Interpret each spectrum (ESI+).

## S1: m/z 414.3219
≤ 10 %: m/z 60.0811 [C3H10N+] 81.0699 [C6H9+] 83.0855 [C6H11+] 85.0284 [C4H5O2+] 97.1012 [C7H13+] 109.1012 [C8H13+] 111.1169 [C8H15+] 123.1168 [C9H15+] 137.1326 [C10H17+] 193.1951 [C14H25+] 355.2473 [C20H35O5+ (C3H9N lost)]
10–40 %: m/z 95.0855 [C7H11+] 211.2056 [C14H27O+]
> 40 %: m/z 414.3212 [precursor]
Which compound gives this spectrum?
The ion is C23H44NO5+. Estimated probability 0.99. Retention time: 13.6 min.

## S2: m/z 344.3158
≤ 10 %: m/z 62.0602 [C2H8NO+] 81.0700 [C6H9+] 95.0855 [C7H11+] 106.0861 [C4H12NO2+] 121.1006 [C9H13+] 241.2351 282.2791 [C18H36NO+ (C2H6O2 lost)] 283.2622 [C18H35O2+ (C2H7NO lost)]
10–40 %: m/z 60.0447 [C2H6NO+] 88.0757 [C4H10NO+] 184.0735 300.2909
> 40 %: m/z 284.2950 [C18H38NO+ (C2H4O2 lost)] 344.3159 [precursor]
Which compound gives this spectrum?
C20H42NO3+; most likely C20H41NO3 as [M+H]+. No structure assigned. Estimated probability 0.91. Retention time: 13.8 min.

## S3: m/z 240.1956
≤ 10 %: m/z 81.0700 [C6H9+ (C8H17NO2 lost)] 97.1013 [C7H13+ (C7H13NO2 lost)] 109.1014 [C8H13+ (C6H13NO2 lost)] 135.1169 [C10H15+ (C4H11NO2 lost)] 138.1282 [C9H16N+ (C5H10O2 lost)] 152.1434 [C10H18N+ (C4H8O2 lost)] 187.1489 [C14H19+ (2 H2O + NH3 lost)] 195.1750 [C13H23O+ (CH3NO lost)]
10–40 %: m/z 95.0854 [C7H11+ (C7H15NO2 lost)] 121.1011 [C9H13+ (C5H13NO2 lost)] 177.1636 [C13H21+ (CH5NO2 lost)] 212.2007 [C13H26NO+ (CO lost)]
> 40 %: m/z 194.1903 [C13H24N+ (CH2O2 lost)] 240.1962 [precursor]
Best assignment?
The ion is C14H26NO2+. Estimated probability 1.00. Retention time: 13.5 min.
Possible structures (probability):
- 14-amino-14-oxotetradecanoic acid, NC(=O)CCCCCCCCCCCCC(=O)O as [M+H-H2O]+ (in silico): 0.11
- azacyclopentadecane-2,15-dione, O=C1CCCCCCCCCCCCC(=O)N1 as [M+H]+: 0.09
- 13-cyanotridecanoic acid, N#CCCCCCCCCCCCCC(=O)O as [M+H]+: 0.05
- not listed: 0.75

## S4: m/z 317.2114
10–40 %: m/z 95.0856 [C7H11+] 121.1011 [C9H13+ (C11H16O3 lost)] 143.1068 [C8H15O2+ (C12H14O lost)] 148.0753 155.0705 [C8H11O3+ (C12H18 lost)] 159.1169 [C12H15+ (C8H14O3 lost)] 213.1268 [C15H17O+ (C5H12O2 lost)] 247.1325 [C15H19O3+ (C5H10 lost)] 281.2260 299.2363
> 40 %: m/z 221.1171 [C13H17O3+ (C7H12 lost)] 235.1320 [C14H19O3+ (C6H10 lost)] 299.2003 [C20H27O2+ (H2O lost)] 317.2112 [precursor]
What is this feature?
Level 4: C20H29O3+. Retention time: 13.6 min.

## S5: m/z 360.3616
≤ 10 %: m/z 58.0654 [C3H8N+] 119.0856 [C9H11+]
10–40 %: m/z 91.0542 [C7H7+] 268.2996 [C18H38N+ (C7H8 lost)]
> 40 %: m/z 360.3622 [precursor]
What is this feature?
[M]+ of C25H46N: Cetalkonium, CCCCCCCCCCCCCCCC[N+](C)(C)Cc1ccccc1, or an isomer much like it. Likely class: Benzene and substituted derivatives. Estimated probability 0.97. Retention time: 13.8 min.
Possible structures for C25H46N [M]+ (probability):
- Cetalkonium, CCCCCCCCCCCCCCCC[N+](C)(C)Cc1ccccc1: 0.97
- not listed: 0.03

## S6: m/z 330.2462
10–40 %: m/z 60.0447 [C2H6NO+] 61.0110 [C2H5S+] 69.0699 [C5H9+] 81.0698 [C6H9+] 83.0855 [C6H11+] 95.0856 [C7H11+] 97.1013 [C7H13+] 109.1012 [C8H13+] 121.1012 [C9H13+] 123.1166 [C9H15+] 235.2055 [C16H27O+ (C2H9NOS lost)]
> 40 %: m/z 193.1953 [C14H25+ (C4H11NO2S lost)] 217.1949 [C16H25+ (C2H11NO2S lost)] 313.2194 [C18H33O2S+ (NH3 lost)]
Annotation?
Ion formula probably C18H36NO2S+. Estimated probability 0.53. Retention time: 13.6 min.

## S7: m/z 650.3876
≤ 10 %: m/z 84.0443 [C4H6NO+] 144.0660 [C6H10NO3+] 147.0807 [C10H11O+] 184.0732 215.9953 393.3148 [C28H41O+] 474.3273 632.4378
10–40 %: m/z 138.0550 [C7H8NO2+] 168.0654 [C8H10NO3+] 186.0761 [C8H12NO4+]
> 40 %: m/z 126.0549 [C6H8NO2+] 204.0866 [C8H14NO5+]
Which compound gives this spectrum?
The ion is C35H56NO10+. Estimated probability 0.94. Retention time: 13.5 min.

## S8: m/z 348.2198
10–40 %: m/z 57.0702 [C4H9+] 69.0700 [C5H9+] 81.0701 [C6H9+] 83.0855 [C6H11+] 95.0854 [C7H11+] 97.1010 [C7H13+] 121.1012 [C9H13+] 135.1170 [C10H15+] 199.1515 [C12H23S+ (C5H11NO4 lost)] 227.2007 [C14H27O2+ (C3H7NO2S lost)] 348.2220 [precursor]
> 40 %: m/z 191.1794 [C14H23+ (C3H11NO4S lost)] 209.1901 [C14H25O+ (C3H9NO3S lost)] 331.1934 [C17H31O4S+ (NH3 lost)]
Annotation?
C17H34NO4S+; most likely C17H33NO4S as [M+H]+. No structure assigned. Estimated probability 0.97. Retention time: 13.6 min.
Possible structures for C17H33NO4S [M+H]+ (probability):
- CCCCCCCCCCCC(CC(=O)O)SCC(N)C(=O)O (in silico): 0.19
- not listed: 0.81

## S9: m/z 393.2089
10–40 %: m/z 95.0854 [C7H11+] 107.0856 [C8H11+] 145.1013 [C11H13+] 147.1171 [C11H15+] 157.1014 [C12H13+] 159.1169 [C12H15+] 171.1168 [C13H15+] 184.0732 [C9H12O4+•] 197.1325 [C15H17+ (C7H16O4S lost)] 199.1483 [C15H19+ (C7H14O4S lost)] 375.1982 [C22H31O3S+ (H2O lost)]
> 40 %: m/z 253.1950 [C19H25+ (C3H8O4S lost)] 271.2057 [C19H27O+ (C3H6O3S lost)] 393.2094 [precursor]
What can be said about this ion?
Ion formula probably C22H33O4S+. Estimated probability 0.53. Retention time: 13.8 min.

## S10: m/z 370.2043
≤ 10 %: m/z 67.0544 [C5H7+] 81.0700 [C6H9+] 95.0856 [C7H11+] 119.0855 [C9H11+] 146.0271 [C5H8NO2S+] 189.1638 [C14H21+ (C5H11NO4S lost)] 264.1779 [C16H26NS+ (C3H6O4 lost)] 306.1881 [C18H28NOS+ (CH2O2 + H2O lost)]
10–40 %: m/z 116.0706 [C5H10NO2+] 132.0114 [C4H6NO2S+] 192.0325 [C6H10NO4S+ (C13H22 lost)] 324.1989 [C18H30NO2S+ (CH2O2 lost)]
> 40 %: m/z 310.1833 [C17H28NO2S+ (C2H4O2 lost)] 370.2044 [precursor]
Best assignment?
C19H32NO4S+; most likely C19H31NO4S as [M+H]+. No structure assigned. Likely class: Carboxylic acids and derivatives. Estimated probability 0.88. Retention time: 13.7 min.

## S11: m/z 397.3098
≤ 10 %: m/z 95.0855 [C7H11+] 105.0699 [C8H9+] 107.0855 [C8H11+] 133.1012 [C10H13+] 173.1325 [C13H17+] 199.1482 [C15H19+ (C12H22O2 lost)] 213.1637 [C16H21+ (C11H20O2 lost)] 255.2104 [C19H27+ (C8H14O2 lost)]
10–40 %: m/z 81.0699 [C6H9+] 145.1012 [C11H13+] 147.1168 [C11H15+] 159.1169 [C12H15+] 161.1325 [C12H17+]
> 40 %: m/z 397.3099 [precursor]
Annotation?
The ion is C27H41O2+. Estimated probability 1.00. Retention time: 13.6 min.
Possible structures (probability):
- 3beta,7alpha-Dihydroxy-5-cholestenoate, CC(CCCC(C)C1CCC2C3C(O)C=C4CC(O)CCC4(C)C3CCC12C)C(=O)O as [M+H-2H2O]+: 0.22
- CC(CCCC(C)C1CCC2C3C=CC4=CC(O)CCC4(C)C3CCC12C)C(=O)O as [M+H-H2O]+: 0.04
- 3beta,4beta-dihydroxycholest-5-en-26-oate, CC(CCCC(C)C1CCC2C3CC=C4C(O)C(O)CCC4(C)C3CCC12C)C(=O)O as [M+H-2H2O]+: 0.04
- not listed: 0.70

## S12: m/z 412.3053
≤ 10 %: m/z 60.0810 [C3H10N+] 67.0543 [C5H7+] 69.0699 [C5H9+] 81.0698 [C6H9+] 95.0855 [C7H11+] 109.1012 [C8H13+] 121.1011 [C9H13+] 135.1168 [C10H15+] 144.1018 [C7H14NO2+] 145.0495 [C6H9O4+] 209.1898 [C14H25O+]
10–40 %: m/z 85.0284 [C4H5O2+] 191.1794 [C14H23+]
> 40 %: m/z 412.3052 [precursor]
Annotation?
Fragments are those of a acylcarnitine. Mass fits CAR 16:2;O, C23H41NO5, as [M+H]+. Retention time: 13.6 min.

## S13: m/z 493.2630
10–40 %: m/z 81.0699 [C6H9+] 95.0856 [C7H11+] 97.1012 [C7H13+] 109.1011 [C8H13+] 133.1013 [C10H13+] 145.1011 [C11H13+] 159.1166 [C12H15+] 171.1171 [C13H15+] 227.1791 [C17H23+] 253.1951 [C19H25+] 351.1619 [C19H27O4S+ (C8H14O2 lost)]
> 40 %: m/z 395.2938 [C27H39O2+ (H2O4S lost)] 413.3051 [C27H41O3+ (SO3 lost)] 493.2614 [precursor]
Best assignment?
Ion formula probably C27H41O6S+. Another ion of the same compound would help confirm this. Estimated probability 0.58. Retention time: 13.7 min.

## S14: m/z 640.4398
≤ 10 %: m/z 74.0967 [C4H12N+] 84.0445 [C4H6NO+] 84.0808 109.1011 165.0912 184.0736 205.0902 222.0986 383.3284
10–40 %: m/z 138.0549 [C7H8NO2+] 168.0655 [C8H10NO3+] 186.0762 [C8H12NO4+]
> 40 %: m/z 126.0550 [C6H8NO2+] 204.0868 [C8H14NO5+]
Identity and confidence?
The ion is C35H62NO9+. Estimated probability 0.95. Retention time: 13.6 min.

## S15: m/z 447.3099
10–40 %: m/z 81.0699 [C6H9+] 95.0855 [C7H11+] 109.1013 [C8H13+] 121.1012 [C9H13+] 145.1013 [C11H13+] 147.1164 [C11H15+] 159.1165 [C12H15+] 253.1943 [C19H25+ (C8H18O5 lost)] 255.2104 [C19H27+ (C8H16O5 lost)] 365.2847 [C26H37O+ (CH6O4 lost)] 383.2941 [C26H39O2+ (CH2O2 + H2O lost)] 393.2783 [C27H37O2+ (3 H2O lost)]
> 40 %: m/z 411.2903 [C27H39O3+ (2 H2O lost)] 429.3014 [C27H41O4+ (H2O lost)]
What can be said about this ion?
The ion is C27H43O5+. Estimated probability 0.99. Retention time: 13.5 min.

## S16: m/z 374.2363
≤ 10 %: m/z 67.0544 [C5H7+] 161.1324 [C12H17+] 184.0734 314.1962
10–40 %: m/z 81.0700 [C6H9+] 95.0855 [C7H11+] 109.1013 [C8H13+] 118.0500 [C4H8NO3+] 193.1952 [C14H25+ (C5H11NO4S lost)] 217.1952 [C16H25+ (C3H11NO4S lost)] 235.2054 [C16H27O+ (C3H9NO3S lost)] 333.2415 356.2606
> 40 %: m/z 122.0270 [C3H8NO2S+]
Best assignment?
Ion formula probably C19H36NO4S+. Estimated probability 0.83. Retention time: 13.7 min.

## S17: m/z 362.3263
≤ 10 %: m/z 88.0349 93.0700 [C7H9+] 95.0855 [C7H11+] 109.1005 [C8H13+] 130.0499 286.1098 344.3149 [C20H42NO3+ (H2O lost)]
10–40 %: m/z 256.2631 [C16H34NO+ (C4H10O3 lost)] 300.2893 [C18H38NO2+ (C2H6O2 lost)]
> 40 %: m/z 362.3262 [precursor]
Identity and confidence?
C20H44NO4+; most likely C20H43NO4 as [M+H]+. No structure assigned. Estimated probability 0.86. Retention time: 13.4 min.
Possible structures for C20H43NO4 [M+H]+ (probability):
- CCCCCCCCCCCCN(CCOCCO)CCOCCO: 0.36
- not listed: 0.64

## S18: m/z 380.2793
≤ 10 %: m/z 123.1167 [C9H15+] 201.1643 [C15H21+ (C7H17NO4 lost)]
10–40 %: m/z 69.0700 [C5H9+] 81.0700 [C6H9+] 85.0283 [C4H5O2+] 95.0855 [C7H11+] 107.0854 [C8H11+] 109.1012 [C8H13+] 121.1012 [C9H13+] 135.1169 [C10H15+] 186.0198 282.2293 321.2075
> 40 %: m/z 380.2785 [precursor]
Best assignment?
[M+H]+ of CAR 15:3, C22H37NO4 (rule-based lipid annotation). Retention time: 13.5 min.

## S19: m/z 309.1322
10–40 %: m/z 195.1012 [C11H15O3+ (C5H6O3 lost)] 197.0809 [C10H13O4+ (C6H8O2 lost)] 199.0755 [C13H11O2+ (C3H10O4 lost)] 201.1636 215.1790 247.0960 [C14H15O4+ (C2H6O2 lost)] 249.1126 [C14H17O4+ (C2H4O2 lost)] 277.1061 [C15H17O5+ (CH4O lost)]
> 40 %: m/z 217.0860 [C13H13O3+ (C3H8O3 lost)] 231.1015 [C14H15O3+ (C2H6O3 lost)] 259.0959 [C15H15O4+ (CH6O2 lost)] 263.1274 [C15H19O4+ (CH2O2 lost)] 291.1229 [C16H19O5+ (H2O lost)] 309.1347 [precursor]
Identity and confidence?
C16H21O6+; most likely C16H20O6 as [M+H]+. No structure assigned. Likely class: Prenol lipids. Estimated probability 0.92. Retention time: 13.5 min.
Possible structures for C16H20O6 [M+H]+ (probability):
- COC1=C(OC)C(=O)C(CCC2(C)CCC(=O)O2)=C(C)C1=O: 0.30
- COC1=C(OC)C(=O)C(CC=C(C)CCC(=O)O)=C(C)C1=O: 0.17
- COCC12C(=O)C(OC)=CC(=O)C1CC=C(C)C2CC(=O)O: 0.09
- C=CCC1=C(C(C)(C)CC(=O)O)C(=O)C(OC)=C(OC)C1=O: 0.04
- not listed: 0.40

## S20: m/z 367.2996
10–40 %: m/z 109.1010 [C8H13+] 113.0963 [C7H13O+] 133.1013 [C10H13+] 147.1167 [C11H15+] 161.1326 [C12H17+] 173.1327 [C13H17+ (C13H22O lost)] 184.0731 213.1637 [C16H21+ (C10H18O lost)] 349.2905
> 40 %: m/z 81.0699 [C6H9+] 95.0855 [C7H11+] 145.1010 [C11H13+] 159.1168 [C12H15+] 367.2978 [precursor]
Annotation?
Precursor ion composition C26H39O+; no structure assigned. Retention time: 13.8 min.

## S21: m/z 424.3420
≤ 10 %: m/z 69.0700 [C5H9+] 81.0698 [C6H9+] 83.0855 [C6H11+] 95.0857 [C7H11+] 109.1011 [C8H13+] 161.1326 [C12H17+] 173.0965 [C12H13O+] 184.0733 245.2275 263.2369 [C18H31O+ (C7H15NO3 lost)]
10–40 %: m/z 60.0810 [C3H10N+] 365.2686 [C22H37O4+ (C3H9N lost)]
> 40 %: m/z 85.0284 [C4H5O2+] 424.3413 [precursor]
Identity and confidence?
Fragments are those of a acylcarnitine. Mass fits CAR 18:2, C25H45NO4, as [M+H]+. Double-bond position and branching are not determined. Retention time: 13.8 min.

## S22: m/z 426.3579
≤ 10 %: m/z 81.0699 83.0855 95.0856 97.1012 104.1071 109.1011 144.1022 184.0733 265.2528 [C18H33O+ (C7H15NO3 lost)] 408.2625
10–40 %: m/z 60.0811 [C3H10N+] 367.2843 [C22H39O4+ (C3H9N lost)]
> 40 %: m/z 85.0284 [C4H5O2+] 426.3574 [precursor]
Annotation?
Level 3: CAR 18:1 | C25H47NO4 | [M+H]+. Retention time: 13.8 min.

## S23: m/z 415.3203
≤ 10 %: m/z 81.0689 95.0844 109.1000 121.1013 [C9H13+] 147.1169 [C11H15+] 149.1326 [C11H17+] 159.1168 [C12H15+] 175.1482 [C13H19+] 255.2106 [C19H27+ (C8H16O3 lost)] 303.2319 [C20H31O2+ (C7H12O lost)]
10–40 %: m/z 135.1169 [C10H15+] 161.1326 [C12H17+]
> 40 %: m/z 397.3100 [C27H41O2+ (H2O lost)] 415.3207 [precursor]
What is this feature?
The ion is C27H43O3+. Estimated probability 1.00. Retention time: 13.7 min.

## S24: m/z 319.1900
≤ 10 %: m/z 125.0963 [C8H13O+ (C11H14O3 lost)] 189.0909 [C12H13O2+ (C7H14O2 lost)] 191.1064 [C12H15O2+ (C7H12O2 lost)] 255.1747 [C18H23O+ (CH2O2 + H2O lost)] 273.1844 [C18H25O2+ (CH2O2 lost)]
10–40 %: m/z 149.0962 [C10H13O+ (C9H14O3 lost)] 177.0912 [C11H13O2+ (C8H14O2 lost)] 203.1066 [C13H15O2+ (C6H12O2 lost)] 273.1486 [C17H21O3+ (C2H6O lost)] 283.1696 [C19H23O2+ (2 H2O lost)] 301.2158 319.1903 [precursor]
> 40 %: m/z 165.0911 [C10H13O2+ (C9H14O2 lost)] 301.1795 [C19H25O3+ (H2O lost)]
Annotation?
The ion is C19H27O4+. Estimated probability 1.00. Retention time: 13.8 min.

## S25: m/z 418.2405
≤ 10 %: m/z 197.1324 [C15H17+] 209.1324 [C16H17+] 237.1638 [C18H21+ (C6H15NO3S lost)] 400.2285
10–40 %: m/z 159.1167 [C12H15+] 211.1482 [C16H19+] 223.1478 [C17H19+ (C7H17NO3S lost)] 253.1948 [C19H25+ (C5H11NO3S lost)] 329.1928 [C21H29OS+ (C3H7NO2 lost)] 401.2143 [C24H33O3S+ (NH3 lost)] 418.2411 [precursor]
> 40 %: m/z 122.0270 [C3H8NO2S+] 279.2106 [C21H27+ (C3H9NO3S lost)] 297.2212 [C21H29O+ (C3H7NO2S lost)]
What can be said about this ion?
The ion is C24H36NO3S+. Estimated probability 0.95. Retention time: 13.5 min.

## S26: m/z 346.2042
≤ 10 %: m/z 77.0056 81.0699 [C6H9+] 83.0856 [C6H11+] 97.1013 [C7H13+] 123.1170 [C9H15+] 133.1012 [C10H13+] 346.2044 [precursor]
10–40 %: m/z 94.0320 95.0855 [C7H11+] 109.1012 [C8H13+] 165.1638 189.1637 [C14H21+ (C3H11NO4S lost)] 207.1741 [C14H23O+ (C3H9NO3S lost)]
> 40 %: m/z 122.0270 [C3H8NO2S+]
What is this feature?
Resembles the [M+H]+ spectrum of 3-hydroxylauroyl cysteine (CCCCCCCCCC(O)CC(=O)NC(CS)C(=O)O, m/z 320.1890); the precursor differs by +C2H2. That gives C17H31NO4S ([M+H]+). Likely change: C2H2 more (two carbons and a double bond). Treat the relationship as a lead only. Retention time: 13.4 min.

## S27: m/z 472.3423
≤ 10 %: m/z 60.0810 [C3H10N+] 67.0544 [C5H7+] 91.0543 [C7H7+] 93.0699 [C7H9+] 95.0855 [C7H11+] 105.0700 [C8H9+] 117.0697 [C9H9+] 119.0855 [C9H11+] 131.0856 [C10H11+] 183.0654 [C9H11O4+] 413.2673 [C26H37O4+ (C3H9N lost)]
10–40 %: m/z 81.0700 [C6H9+]
> 40 %: m/z 85.0284 [C4H5O2+] 472.3421 [precursor]
Best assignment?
Fragments are those of a acylcarnitine. Mass fits CAR 22:6, C29H45NO4, as [M+H]+. Retention time: 13.8 min.

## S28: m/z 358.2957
≤ 10 %: m/z 57.0701 71.0855 85.1011 144.1019 197.1898 [C13H25O+ (C7H15NO3 lost)]
10–40 %: m/z 60.0810 [C3H10N+] 299.2215 [C17H31O4+ (C3H9N lost)]
> 40 %: m/z 85.0284 [C4H5O2+] 358.2944 [precursor]
Identity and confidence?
Level 3: CAR 13:0 | C20H39NO4 | [M+H]+. Retention time: 13.6 min.

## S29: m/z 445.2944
≤ 10 %: m/z 213.1639 [C16H21+] 273.2208 [C19H29O+ (C8H12O4 lost)]
10–40 %: m/z 81.0699 [C6H9+] 133.1012 [C10H13+] 145.1012 [C11H13+] 147.1169 [C11H15+] 159.1169 [C12H15+] 283.2053 [C20H27O+ (C7H14O4 lost)] 301.2161 [C20H29O2+ (C7H12O3 lost)] 391.2624 [C27H35O2+ (3 H2O lost)] 409.2730 [C27H37O3+ (2 H2O lost)] 427.2839 [C27H39O4+ (H2O lost)] 445.2942 [precursor]
> 40 %: m/z 255.2106 [C19H27+ (C8H14O5 lost)]
What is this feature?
The ion is C27H41O5+. Estimated probability 0.99. Retention time: 13.6 min.

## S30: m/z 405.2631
10–40 %: m/z 95.0856 [C7H11+] 121.1013 [C9H13+] 145.1011 [C11H13+] 159.1167 [C12H15+] 184.0731 [C9H12O4+•] 213.1638 [C16H21+ (C8H16O5 lost)] 227.1431 [C16H19O+ (C8H18O4 lost)] 247.1697 [C16H23O2+ (C8H14O3 lost)] 315.2109 [C24H27+ (H10O5 lost)]
> 40 %: m/z 333.2218 [C24H29O+ (H8O4 lost)] 351.2316 [C24H31O2+ (3 H2O lost)] 369.2414 [C24H33O3+ (2 H2O lost)] 387.2541 [C24H35O4+ (H2O lost)] 405.2632 [precursor]
Best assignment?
C24H37O5+; most likely C24H36O5 as [M+H]+. No structure assigned. Estimated probability 0.82. Retention time: 13.6 min.
Possible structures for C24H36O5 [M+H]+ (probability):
- 12alpha-hydroxy-3,7-diketocholanic acid, CC(CCC(=O)O)C1CCC2C3C(=O)CC4CC(=O)CCC4(C)C3CC(O)C12C: 0.15
- 3alpha,12alpha-Dihydroxy-6-oxo-5beta-chol-7-en-24-oic Acid, CC(CCC(=O)O)C1CCC2C3=CC(=O)C4CC(O)CCC4(C)C3CC(O)C21C: 0.09
- 6,7-diketolithocholic acid, CC(CCC(=O)O)C1CCC2C3C(=O)C(=O)C4CC(O)CCC4(C)C3CCC12C: 0.04
- 3alpha-Hydroxy-1,7-dioxo-5beta-cholan-24-oic Acid, CC(CCC(=O)O)C1CCC2C3C(=O)CC4CC(O)CC(=O)C4(C)C3CCC12C: 0.04
- 2beta,3beta-Dihydroxy-6-oxo-5alpha-chol-7-en-24-oic acid, CC(CCC(=O)O)C1CCC2C3=CC(=O)C4CC(O)C(O)CC4(C)C3CCC21C: 0.03
- not listed: 0.65

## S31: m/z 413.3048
≤ 10 %: m/z 105.0700 [C8H9+] 109.1014 [C8H13+] 227.1799 [C17H23+ (C10H18O3 lost)]
10–40 %: m/z 81.0700 95.0855 [C7H11+] 145.1013 [C11H13+] 147.1170 [C11H15+] 159.1167 [C12H15+] 161.1324 [C12H17+] 253.1951 [C19H25+ (C8H16O3 lost)] 255.2106 [C19H27+ (C8H14O3 lost)] 377.2834 [C27H37O+ (2 H2O lost)]
> 40 %: m/z 395.2938 [C27H39O2+ (H2O lost)] 413.3043 [precursor]
Annotation?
Level 3: related to the [M+H-2H2O]+ ion of 5beta-Bufol, CC(CCCC(C)(O)CO)C1CCC2C3C(O)CC4CC(O)CCC4(C)C3CC(O)C12C, with -H4 (-4.0313 Da). That gives C27H41O3+. The formula is firmer than the structure. Retention time: 13.8 min.

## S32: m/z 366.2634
≤ 10 %: m/z 81.0699 [C6H9+] 93.0698 [C7H9+] 95.0854 121.1011 [C9H13+] 177.1639 223.1694 [C14H23O2+ (C7H13NO2 lost)]
10–40 %: m/z 126.0551 [C6H8NO2+] 186.0761 [C8H12NO4+ (C13H24 lost)] 204.0867 307.1900 [C18H27O4+ (C3H9N lost)] 366.2647 [precursor]
> 40 %: m/z 85.0284 [C4H5O2+] 138.0550 [C7H8NO2+] 168.0655 [C8H10NO3+ (C13H26O lost)]
What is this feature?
acylcarnitine; CAR 14:3; C21H35NO4; [M+H]+. Retention time: 13.5 min.

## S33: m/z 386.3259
≤ 10 %: m/z 57.0701 71.0855 [C5H11+] 85.0647 85.1012 95.0855 109.1012 122.0270 144.1018 164.0376 223.1693
10–40 %: m/z 60.0810 [C3H10N+] 327.2527 [C19H35O4+ (C3H9N lost)]
> 40 %: m/z 85.0284 [C4H5O2+] 386.3250 [precursor]
Which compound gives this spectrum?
Level 3: CAR 15:0 | C22H43NO4 | [M+H]+. Retention time: 13.7 min.

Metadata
Organism: Homo sapiens
Run details: material: meconium; method: LC-MS/MS positive, data-dependent MS2 setting IE1
Project: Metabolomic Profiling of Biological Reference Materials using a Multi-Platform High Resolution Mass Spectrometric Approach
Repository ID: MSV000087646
